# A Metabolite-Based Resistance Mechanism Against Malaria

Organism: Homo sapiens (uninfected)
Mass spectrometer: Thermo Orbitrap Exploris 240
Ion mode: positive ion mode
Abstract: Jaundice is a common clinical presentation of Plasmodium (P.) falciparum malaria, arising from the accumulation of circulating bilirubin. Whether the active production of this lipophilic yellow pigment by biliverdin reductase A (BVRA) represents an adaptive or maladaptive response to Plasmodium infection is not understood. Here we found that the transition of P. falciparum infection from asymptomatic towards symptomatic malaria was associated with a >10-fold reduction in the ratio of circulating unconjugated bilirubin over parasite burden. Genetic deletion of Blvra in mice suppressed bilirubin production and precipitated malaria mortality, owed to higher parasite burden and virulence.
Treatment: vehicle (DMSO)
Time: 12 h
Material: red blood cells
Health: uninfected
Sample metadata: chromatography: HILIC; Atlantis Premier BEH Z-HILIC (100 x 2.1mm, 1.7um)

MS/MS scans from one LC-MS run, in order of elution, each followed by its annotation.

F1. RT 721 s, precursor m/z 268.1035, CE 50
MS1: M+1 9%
strong (>30%): 136.0616 [C5H6N5+]
medium (5-30%): 80.9159 151.8717 192.1645
ID: Composition C10H14N5O4+; not identified further. Estimated probability 0.94.
Chance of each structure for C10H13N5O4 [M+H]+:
  2-(hydroxymethyl)-5-(2-imino-1H-purin-9-yl)oxolane-3,4-diol, N=c1nc2c(c[nH]1)ncn2C1OC(CO)C(O)C1O (16%)
  Adenosine, Nc1ncnc2c1ncn2C1OC(CO)C(O)C1O (6%)
  2-(6-aminopurin-9-yl)oxane-3,4,5-triol, Nc1ncnc2c1ncn2C1OCC(O)C(O)C1O (4%)
  something else (74%)

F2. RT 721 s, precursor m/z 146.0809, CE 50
strong (>30%): 72.0807 [C4H10N+ (loss of C2H2O3)]
medium (5-30%): 45.0370 53.0493 58.0651 [C3H8N+ (loss of C3H4O3)] 82.0650 [C5H8N+ (loss of CH2O2 + H2O)] 86.0964 110.1110 112.1123
ID: Likely formula C6H11NO3 ([M+H]+, ion C6H12NO3+). Likely class: Carboxylic acids and derivatives. Estimated probability 0.91.

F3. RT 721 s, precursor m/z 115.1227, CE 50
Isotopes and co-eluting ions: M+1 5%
strong (>30%): 72.0807 [C4H10N+ (loss of C2H5N)]
medium (5-30%): 44.0494 [C2H6N+ (loss of C4H9N)] 55.0542 [C4H7+ (loss of C2H8N2)] 70.0652 [C4H8N+ (loss of C2H7N)] 87.0738 98.0963 [C6H12N+ (loss of NH3)] 115.1226 [precursor]
weak (<5%): 57.0575 60.9406 61.8908 87.0918 98.0619
ID: Likely formula C6H14N2 ([M+H]+, ion C6H15N2+). Estimated probability 0.74.
Chance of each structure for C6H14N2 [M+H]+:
  2,4,5-trimethylimidazolidine, CC1NC(C)C(C)N1 (5%)
  2-methyl-1,3-diazepane, CC1NCCCCN1 (4%)
  N'-ethenylbutane-1,4-diamine, C=CNCCCCN (4%)
  2-(aziridin-1-yl)-2-methylpropan-1-amine, CC(C)(CN)N1CC1 (3%)
  something else (84%)

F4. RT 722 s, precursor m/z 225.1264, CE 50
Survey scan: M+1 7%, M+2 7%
strong (>30%): 58.0651 [C3H8N+] 168.0691 [C5H14NO3S+ (loss of C3H7N)] 225.1275 [precursor]
medium (5-30%): 56.9846 123.0130
ID: Composition C8H21N2O3S+; not identified further. Estimated probability 0.98.

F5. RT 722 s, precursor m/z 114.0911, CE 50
strong (>30%): 44.0494 [C2H6N+ (loss of C4H6O)]
medium (5-30%): 72.0808 [C4H10N+ (loss of C2H2O)] 86.0602 [C4H8NO+ (loss of C2H4)] 86.0713 114.0915 [precursor]
weak (<5%): 43.0178 [C2H3O+ (loss of C4H9N)] 43.0547 58.9871 68.0496 70.0651 [C4H8N+ (loss of C2H4O)]
ID: Composition C6H12NO+; not identified further. Estimated probability 0.97.

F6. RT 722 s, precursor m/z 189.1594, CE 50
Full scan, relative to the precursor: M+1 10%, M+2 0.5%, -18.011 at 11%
strong (>30%): 84.0807 [C5H10N+]
medium (5-30%): 60.0807 [C3H10N+ protonated trimethylamine] 130.0861 [C6H12NO2+ (loss of C3H9N)] 189.1596 [precursor]
ID: [M+H]+ of Nepsilon,nepsilon,nepsilon-trimethyllysine (C9H20N2O2); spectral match. C[N+](C)(C)CCCCC(N)C(=O)[O-] Regioisomers cannot be ruled out by MS2.

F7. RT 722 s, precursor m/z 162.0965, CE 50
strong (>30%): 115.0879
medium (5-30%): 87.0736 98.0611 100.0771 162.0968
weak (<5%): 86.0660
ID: No annotation.

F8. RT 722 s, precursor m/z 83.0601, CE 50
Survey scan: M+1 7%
strong (>30%): 42.0338 [C2H4N+ (loss of C2H3N)] 83.0602 [precursor]
ID: Composition C4H7N2+; not identified further. Estimated probability 0.99.

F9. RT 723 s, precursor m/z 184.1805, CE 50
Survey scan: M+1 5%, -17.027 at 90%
strong (>30%): 72.0810 [C4H10N+] 86.0961 [C5H12N+ (loss of C5H10N2)] 96.0812 [C6H10N+ (loss of C4H12N2)] 98.0014 101.1360 113.1074 [C6H13N2+ (loss of C4H9N)] 125.0008
medium (5-30%): 123.9351
ID: Composition C10H22N3+; not identified further. Estimated probability 0.99.

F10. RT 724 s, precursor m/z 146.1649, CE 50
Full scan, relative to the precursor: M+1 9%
strong (>30%): 72.0807 [C4H10N+ from *CCCCN]
medium (5-30%): 58.0652 [C3H8N+ (loss of C4H12N2)] 75.0921 [C3H11N2+ (loss of C4H9N)] 112.1122 146.1654 [precursor]
weak (<5%): 42.0418 45.9424 110.0601 129.1391 [C7H17N2+ (loss of NH3)]
ID: C7H19N3, seen as [M+H]+. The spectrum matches spermidine, NCCCCNCCCN (MSI level 2). Belongs to Organic nitrogen compounds / Organonitrogen compounds.

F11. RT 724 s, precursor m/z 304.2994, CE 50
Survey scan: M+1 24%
strong (>30%): 58.0650 [C3H8N+] 91.0541 [C7H7+] 304.2996 [precursor]
medium (5-30%): 212.2376 [C14H30N+ (loss of C7H8)]
ID: Benzododecinium, CCCCCCCCCCCC[N+](C)(C)Cc1ccccc1 or a close isomer (C21H38N, [M]+). Likely class: Benzene and substituted derivatives. Estimated probability 0.97.
Chance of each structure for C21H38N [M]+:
  Benzododecinium, CCCCCCCCCCCC[N+](C)(C)Cc1ccccc1 (97%)
  something else (3%)

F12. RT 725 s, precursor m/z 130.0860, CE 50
strong (>30%): 57.0698 [C4H9+ (loss of C2H3NO2)] 74.0962 [C4H12N+ (loss of C2O2)] 84.0807 [C5H10N+ (loss of CH2O2)]
medium (5-30%): 41.0385 [C3H5+ (loss of C3H7NO2)] 84.0443 [C4H6NO+ (loss of C2H6O)] 130.0866 [precursor]
ID: Likely formula C6H11NO2 ([M+H]+, ion C6H12NO2+). Estimated probability 0.92.
Chance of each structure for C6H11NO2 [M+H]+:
  Pipecolic acid, O=C(O)C1CCCCN1 (20%)
  cycloleucine, NC1(C(=O)O)CCCC1 (4%)
  2-imino-3-methylpentanoic acid, CCC(C)C(=N)C(=O)O (4%)
  N-(2-methylpropyl)-2-oxoacetamide, CC(C)CNC(=O)C=O (3%)
  something else (69%)
